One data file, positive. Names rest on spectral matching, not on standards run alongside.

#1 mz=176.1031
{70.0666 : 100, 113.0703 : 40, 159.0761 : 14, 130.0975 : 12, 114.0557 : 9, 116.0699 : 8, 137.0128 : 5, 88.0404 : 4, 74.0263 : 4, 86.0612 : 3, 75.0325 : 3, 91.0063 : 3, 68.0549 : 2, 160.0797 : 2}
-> Losses: H3N (ammonia) to 159.0761. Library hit: Citrulline; C6H13N3O3; [M+H]+; C(=O)(O)C(N)CCCNC(N)=O. RT = 20 s

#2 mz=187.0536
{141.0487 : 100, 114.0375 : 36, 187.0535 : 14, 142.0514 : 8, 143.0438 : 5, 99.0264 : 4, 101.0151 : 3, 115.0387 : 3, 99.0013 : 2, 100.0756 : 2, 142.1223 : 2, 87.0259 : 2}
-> Fragment formulas: 141.0487 C6H9N2S+, 114.0375 C5H8NS+. Likely formula C7H10N2O2S ([M+H]+, ion C7H11N2O2S+). RT = 26 s.
Candidates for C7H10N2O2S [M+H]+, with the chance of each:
2-amino-3-(5-methyl-1,3-thiazol-4-yl)propanoic acid, Cc1scnc1CC(N)C(=O)O, p=0.06
2-(2-amino-1,3-thiazol-4-yl)-2-methylpropanoic acid, CC(C)(C(=O)O)c1csc(N)n1, p=0.05
other, p=0.89

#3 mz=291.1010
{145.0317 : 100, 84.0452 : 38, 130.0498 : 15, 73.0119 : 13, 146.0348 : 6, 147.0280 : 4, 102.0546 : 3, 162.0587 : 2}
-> Fragment formulas: 145.0317 C6H9O2S+, 130.0498 C5H8NO3+, 84.0452 C4H6NO+. [M+H]+, C11H18N2O5S, C=CCSCC(NC(=O)CCC(N)C(=O)O)C(=O)O, Glutamyl-S-allylcysteine [level 2]. (Organic acids and derivatives > Carboxylic acids and derivatives). RT = 40 s

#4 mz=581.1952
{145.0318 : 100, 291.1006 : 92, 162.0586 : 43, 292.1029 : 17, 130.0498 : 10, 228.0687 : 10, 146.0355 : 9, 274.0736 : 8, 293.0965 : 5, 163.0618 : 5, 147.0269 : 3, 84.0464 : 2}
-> Main product ions: 228.0687 C10H14NO3S+, 162.0586 C6H12NO2S+, 145.0318 C6H9O2S+, 130.0498 C5H8NO3+. Composition C22H37N4O10S2+; not identified further. Likely class: Carboxylic acids and derivatives. RT = 42 s

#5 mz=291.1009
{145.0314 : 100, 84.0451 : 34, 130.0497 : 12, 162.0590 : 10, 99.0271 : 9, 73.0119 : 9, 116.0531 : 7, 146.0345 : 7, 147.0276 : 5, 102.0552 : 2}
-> Likely formula C11H18N2O5S ([M+H]+, ion C11H19N2O5S+). Likely class: Carboxylic acids and derivatives. RT = 71 s.
Candidates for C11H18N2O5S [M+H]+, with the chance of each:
CC=CSCC(NC(=O)CCC(N)C(=O)O)C(=O)O, p=0.61
other, p=0.39

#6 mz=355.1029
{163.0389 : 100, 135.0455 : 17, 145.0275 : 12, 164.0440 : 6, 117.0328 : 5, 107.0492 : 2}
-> Diagnostic: 163.0389 caffeoyl acylium. Level 2: Chlorogenic Acid | C16H18O9 | [M+H]+ | Oc1ccc(C=CC(=O)OC2CC(O)(C(=O)O)CC(O)C2O)cc1O Ambiguous: Cryptochlorogenic acid (O=C(C=Cc1ccc(O)c(O)c1)OC1C(O)CC(O)(C(=O)O)CC1O) fits too. RT = 99 s

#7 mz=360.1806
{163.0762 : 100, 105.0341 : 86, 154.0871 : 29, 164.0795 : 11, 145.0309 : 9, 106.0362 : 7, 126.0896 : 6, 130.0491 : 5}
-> Fragment formulas: 163.0762 C10H11O2+, 154.0871 C8H12NO2+, 105.0341 C7H5O+. Composition C20H26NO5+; not identified further. RT = 120 s

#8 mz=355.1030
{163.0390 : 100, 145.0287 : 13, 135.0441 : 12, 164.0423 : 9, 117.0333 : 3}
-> Characteristic ions: 163.0390 caffeoyl acylium. Neutral formula C16H18O9 ([M+H]+); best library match Chlorogenic Acid, SMILES O=C(C=Cc1ccc(O)c(O)c1)OC1CC(O)(C(=O)O)CC(O)C1O. The spectrum does not separate it from Cryptochlorogenic acid (O=C(C=Cc1ccc(O)c(O)c1)OC1C(O)CC(O)(C(=O)O)CC1O). RT = 129 s

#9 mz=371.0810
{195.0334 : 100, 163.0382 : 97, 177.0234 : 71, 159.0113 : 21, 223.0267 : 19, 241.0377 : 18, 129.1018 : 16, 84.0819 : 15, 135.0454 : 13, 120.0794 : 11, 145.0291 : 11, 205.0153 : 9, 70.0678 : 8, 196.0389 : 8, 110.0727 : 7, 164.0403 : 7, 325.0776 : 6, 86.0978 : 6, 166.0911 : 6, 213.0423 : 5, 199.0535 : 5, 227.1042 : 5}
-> No annotation. RT = 184 s

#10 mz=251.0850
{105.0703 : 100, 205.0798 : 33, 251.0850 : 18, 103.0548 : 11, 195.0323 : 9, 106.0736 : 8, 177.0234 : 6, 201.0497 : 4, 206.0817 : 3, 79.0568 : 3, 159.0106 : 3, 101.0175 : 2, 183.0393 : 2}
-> Fragment formulas: 205.0798 C11H13N2S+, 105.0703 C8H9+, 103.0548 C8H7+. Likely formula C12H14N2O2S ([M+H]+, ion C12H15N2O2S+). Likely class: Carboxylic acids and derivatives. RT = 184 s.
Candidates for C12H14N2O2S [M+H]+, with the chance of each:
O=C(O)C1CSC(NCCc2ccccc2)=N1 (in silico), p=0.18
other, p=0.82

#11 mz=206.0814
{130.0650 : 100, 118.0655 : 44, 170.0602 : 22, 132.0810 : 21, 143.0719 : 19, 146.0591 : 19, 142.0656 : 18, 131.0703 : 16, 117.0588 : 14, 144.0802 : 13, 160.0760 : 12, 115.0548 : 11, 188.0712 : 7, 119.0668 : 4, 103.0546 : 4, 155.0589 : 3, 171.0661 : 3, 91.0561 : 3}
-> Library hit: Indolelactic acid; C11H11NO3; [M+H]+; O=C(O)C(O)Cc1c[nH]c2ccccc12. (Organoheterocyclic compounds / Indoles and derivatives). RT = 210 s

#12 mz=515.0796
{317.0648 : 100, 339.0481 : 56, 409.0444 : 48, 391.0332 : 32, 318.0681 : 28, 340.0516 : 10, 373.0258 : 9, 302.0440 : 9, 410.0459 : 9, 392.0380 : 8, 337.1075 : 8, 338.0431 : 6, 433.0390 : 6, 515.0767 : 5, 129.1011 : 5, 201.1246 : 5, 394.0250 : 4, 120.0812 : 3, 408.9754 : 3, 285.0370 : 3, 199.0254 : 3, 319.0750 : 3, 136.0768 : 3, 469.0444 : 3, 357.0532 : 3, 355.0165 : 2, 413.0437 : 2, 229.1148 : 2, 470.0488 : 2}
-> Likely formula C22H20O13 ([M+Na]+, ion C22H20NaO13+). RT = 245 s

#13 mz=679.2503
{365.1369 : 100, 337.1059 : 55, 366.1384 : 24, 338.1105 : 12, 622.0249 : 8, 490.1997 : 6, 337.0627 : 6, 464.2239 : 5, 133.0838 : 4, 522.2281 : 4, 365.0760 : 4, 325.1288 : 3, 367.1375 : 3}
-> Unassigned. RT = 259 s

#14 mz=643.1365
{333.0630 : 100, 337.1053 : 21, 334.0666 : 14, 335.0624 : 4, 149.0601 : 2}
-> Composition C24H28N8NaO8S2+; not identified further. RT = 263 s

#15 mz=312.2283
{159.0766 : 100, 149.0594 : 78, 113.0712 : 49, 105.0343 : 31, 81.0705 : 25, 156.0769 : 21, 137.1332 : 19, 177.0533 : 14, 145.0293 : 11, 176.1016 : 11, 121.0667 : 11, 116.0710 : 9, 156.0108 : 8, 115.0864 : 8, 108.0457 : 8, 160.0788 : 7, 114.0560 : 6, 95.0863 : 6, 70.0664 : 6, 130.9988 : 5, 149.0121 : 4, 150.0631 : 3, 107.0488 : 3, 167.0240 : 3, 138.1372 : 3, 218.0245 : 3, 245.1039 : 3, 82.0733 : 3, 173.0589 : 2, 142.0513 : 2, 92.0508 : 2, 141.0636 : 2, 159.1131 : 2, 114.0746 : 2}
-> Peaks explained: 159.0766 C6H11N2O3+, 149.0594 C9H9O2+. Composition C16H30N3O3+; not identified further. RT = 266 s

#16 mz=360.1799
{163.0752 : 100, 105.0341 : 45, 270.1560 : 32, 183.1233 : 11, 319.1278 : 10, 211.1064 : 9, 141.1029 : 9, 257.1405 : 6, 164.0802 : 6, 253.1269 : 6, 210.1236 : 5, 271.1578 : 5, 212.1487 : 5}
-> Fragments: 163.0752 C10H11O2+, 105.0341 C7H5O+. Composition C20H26NO5+; not identified further. RT = 272 s

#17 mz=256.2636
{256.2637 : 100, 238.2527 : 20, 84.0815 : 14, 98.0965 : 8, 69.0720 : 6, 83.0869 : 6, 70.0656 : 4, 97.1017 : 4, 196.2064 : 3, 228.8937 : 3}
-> Fragments: 238.2527 C16H32N+, 196.2064 C13H26N+, 98.0965 C6H12N+, 97.1017 C7H13+, 84.0815 C5H10N+, 70.0656 C4H8N+. Likely formula C16H33NO ([M+H]+, ion C16H34NO+). RT = 551 s

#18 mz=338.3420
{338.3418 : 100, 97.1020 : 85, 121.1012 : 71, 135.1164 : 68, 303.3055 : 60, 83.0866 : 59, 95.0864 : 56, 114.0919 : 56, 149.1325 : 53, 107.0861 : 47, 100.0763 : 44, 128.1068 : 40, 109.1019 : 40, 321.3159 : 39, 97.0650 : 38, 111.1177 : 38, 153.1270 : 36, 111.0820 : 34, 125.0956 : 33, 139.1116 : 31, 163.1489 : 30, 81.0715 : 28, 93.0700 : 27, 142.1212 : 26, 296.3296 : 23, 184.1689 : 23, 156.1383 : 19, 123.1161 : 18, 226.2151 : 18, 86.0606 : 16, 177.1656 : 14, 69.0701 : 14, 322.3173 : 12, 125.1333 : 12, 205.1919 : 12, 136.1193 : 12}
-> Assigned ions: 121.1012 C9H13+, 97.1020 C7H13+. C22H43NO, seen as [M+H]+: FA 22:1 amide. The chain is known only by its carbons and double bonds. RT = 584 s

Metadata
Source given for the study: food fermentation metagenome
Acquired on: maXis
Study design: Untargeted LC-MS/MS metabolomics of commercial and homemade fermented beverages and related liquid foods (beer, wine, kombucha, spirits, kefir and others) from the Global FoodOmics project. Samples differ by product type and there is no experimental intervention.
Preparation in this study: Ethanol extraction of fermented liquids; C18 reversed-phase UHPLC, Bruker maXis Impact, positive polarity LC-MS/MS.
Run details: method: C18 RP-UHPLC, positive mode, maXis Impact; setting: beverage; extract: ethanol; material: Vinegar; food ontology: watermelon
Study: GFOP - Food - Plate3 fermentedLQ
